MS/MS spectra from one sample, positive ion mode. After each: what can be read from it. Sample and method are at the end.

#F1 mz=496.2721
VERY STRONG (> 50 %): [183.149 [C10H19N2O+] / 266.114 / 351.203]
MEDIUM (5–20 %): [120.080 / 227.102 [C10H15N2O4+] / 228.106 / 345.185 [C17H29O7+] / 352.206 / 379.197 [C18H27N4O5+] / 492.253]
Result: Ion C23H38N5O7+, likely [M+H]+ of C23H37N5O7; structure open. Class: Polypeptides. Retention 295 s.
Possible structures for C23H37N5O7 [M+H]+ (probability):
  CCC(C)C(NC(=O)C1CCCN1C(=O)CNC(=O)C1CCC(=O)N1)C(=O)NC(C(=O)O)C(C)C (in silico) 15%
  CC(C)CC(NC(=O)C1CCCN1C(=O)CNC(=O)C1CCC(=O)N1)C(=O)NC(C(=O)O)C(C)C (in silico) 4%
  not listed 81%

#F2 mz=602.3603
VERY STRONG (> 50 %): [116.069 [C5H10NO2+] / 136.086 [C7H10N3+] / 183.149 [C10H19N2O+] / 211.145 / 249.171 / 277.166 / 326.207 / 602.365 [C30H48N7O6+ (precursor)]]
STRONG (20–50 %): [229.155 [C11H21N2O3+] / 487.303]
Result: Ion C30H48N7O6+, likely [M+H]+ of C30H47N7O6; structure open. Retention 306 s.

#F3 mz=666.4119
VERY STRONG (> 50 %): [229.154 [C11H21N2O3+] / 326.207]
STRONG (20–50 %): [116.070 [C5H10NO2+] / 166.061 [C7H8N3O2+] / 183.150 [C10H19N2O+] / 211.144 [C11H19N2O2+] / 226.119 / 357.213 / 666.415 [C32H56N7O8+ (precursor)]]
MEDIUM (5–20 %): [662.356]
Result: Ion C32H56N7O8+, likely [M+H]+ of C32H55N7O8; structure open. Retention 340 s.

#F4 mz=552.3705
VERY STRONG (> 50 %): [211.144 [C11H19N2O2+] / 229.155 [C11H21N2O3+]]
STRONG (20–50 %): [183.149 [C10H19N2O+] / 552.376 [C28H50N5O6+ (precursor)]]
MEDIUM (5–20 %): [116.070 [C5H10NO2+] / 230.158 / 244.130 / 324.228 [C17H30N3O3+]]
WEAK (≤ 5 %): [212.148 / 342.237]
Result: Ion C28H50N5O6+, likely [M+H]+ of C28H49N5O6; structure open. Retention 369 s.
Possible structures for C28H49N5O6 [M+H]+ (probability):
  CC(C)CC(N)C(=O)N1CCCC1C(=O)NC(CC(C)C)C(=O)N1CCCC1C(=O)NC(CC(C)C)C(=O)O 33%
  CCC(C)C(N)C(=O)N1CCCC1C(=O)NC(C(=O)N1CCCC1C(=O)NC(C(=O)O)C(C)CC)C(C)CC (in silico) 10%
  not listed 57%

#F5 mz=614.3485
VERY STRONG (> 50 %): [229.155]
STRONG (20–50 %): [217.133 [C13H17N2O+] / 239.139]
MEDIUM (5–20 %): [230.157 / 240.143 / 358.213 / 386.209 [C21H28N3O4+]]
WEAK (≤ 5 %): [245.129 / 359.217 / 473.275]
Result: Ion C32H48N5O7+, likely [M+H]+ of C32H47N5O7; structure open. Retention 430 s.

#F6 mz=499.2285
VERY STRONG (> 50 %): [120.080 / 159.092 [C10H11N2+] / 170.060 [C11H8NO+] / 234.127 [C17H16N+] / 306.160 [C19H20N3O+]]
STRONG (20–50 %): [130.065 [C9H8N+] / 289.134 [C19H17N2O+]]
MEDIUM (5–20 %): [261.138 [C18H17N2+] / 313.155 / 334.154]
Result: Ion C29H31N4O4+, likely [M+H]+ of C29H30N4O4; structure open. Class: Polypeptides. Retention 430 s.
Possible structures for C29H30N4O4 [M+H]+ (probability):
  NC(Cc1c[nH]c2ccccc12)C(=O)NC(Cc1ccccc1)C(=O)NC(Cc1ccccc1)C(=O)O 50%
  not listed 50%

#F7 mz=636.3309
VERY STRONG (> 50 %): [636.335 [C32H47N5NaO7+ (precursor)]]
STRONG (20–50 %): [229.154 / 353.230 / 523.253]
MEDIUM (5–20 %): [116.070 [C5H10NO2+] / 133.060 / 244.128 / 354.231 / 380.192 / 426.201]
Result: Ion C32H47N5NaO7+, likely [M+Na]+ of C32H47N5O7; structure open. Another ion of the same compound would help confirm this. Retention 434 s.

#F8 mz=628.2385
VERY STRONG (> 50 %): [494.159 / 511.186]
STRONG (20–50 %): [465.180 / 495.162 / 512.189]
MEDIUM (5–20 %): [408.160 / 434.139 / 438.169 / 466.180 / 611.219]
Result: Unknown. Retention 488 s.

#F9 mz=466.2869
VERY STRONG (> 50 %): [325.274 [C20H37O3+]]
STRONG (20–50 %): [326.275]
MEDIUM (5–20 %): [95.084 [C7H11+] / 97.099 [C7H13+] / 121.100 [C9H13+] / 135.116 [C10H15+] / 294.280 [C19H36NO+] / 419.217 / 420.221]
WEAK (≤ 5 %): [299.258 [C18H35O3+]]
Result: The ion is C22H45NO7P+. Class: Glycerophospholipids. Retention 602 s.

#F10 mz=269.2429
VERY STRONG (> 50 %): [95.084 [C7H11+] / 97.064 [C6H9O+] / 97.100 [C7H13+] / 107.085 [C8H11+] / 121.100 [C9H13+]]
STRONG (20–50 %): [109.100 [C8H13+] / 111.080 [C7H11O+] / 135.116 [C10H15+] / 149.132 / 227.106]
Result: The ion is C17H33O2+. Retention 639 s.

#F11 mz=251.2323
VERY STRONG (> 50 %): [95.085 [C7H11+] / 97.100 [C7H13+] / 107.085 [C8H11+] / 121.100 [C9H13+]]
STRONG (20–50 %): [97.064 [C6H9O+] / 109.100 [C8H13+] / 111.079 [C7H11O+] / 135.116 [C10H15+] / 149.133 [C11H17+]]
MEDIUM (5–20 %): [123.116 [C9H15+]]
Result: The ion is C17H31O+. Retention 639 s.

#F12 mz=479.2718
VERY STRONG (> 50 %): [155.010 [C3H8O5P+] / 325.273 [C20H37O3+]]
STRONG (20–50 %): [98.983 [H4O4P+] / 308.295]
MEDIUM (5–20 %): [95.084 [C7H11+] / 97.101 [C7H13+] / 121.100 [C9H13+] / 229.045 [C6H14O7P+] / 309.298 / 326.278]
Result: The ion is C23H44O8P+. Retention 660 s.

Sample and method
Sample origin: Photorhabdus or Xenorhabdus
Instrument: impact
Study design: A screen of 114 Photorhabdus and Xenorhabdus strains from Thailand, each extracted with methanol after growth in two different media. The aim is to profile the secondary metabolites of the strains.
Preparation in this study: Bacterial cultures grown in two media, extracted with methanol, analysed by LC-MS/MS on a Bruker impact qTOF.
Material: bacterial culture extract
Extract: methanol
Method: Bruker impact qTOF LC-MS/MS
Study: PhotoXeno Thai screen
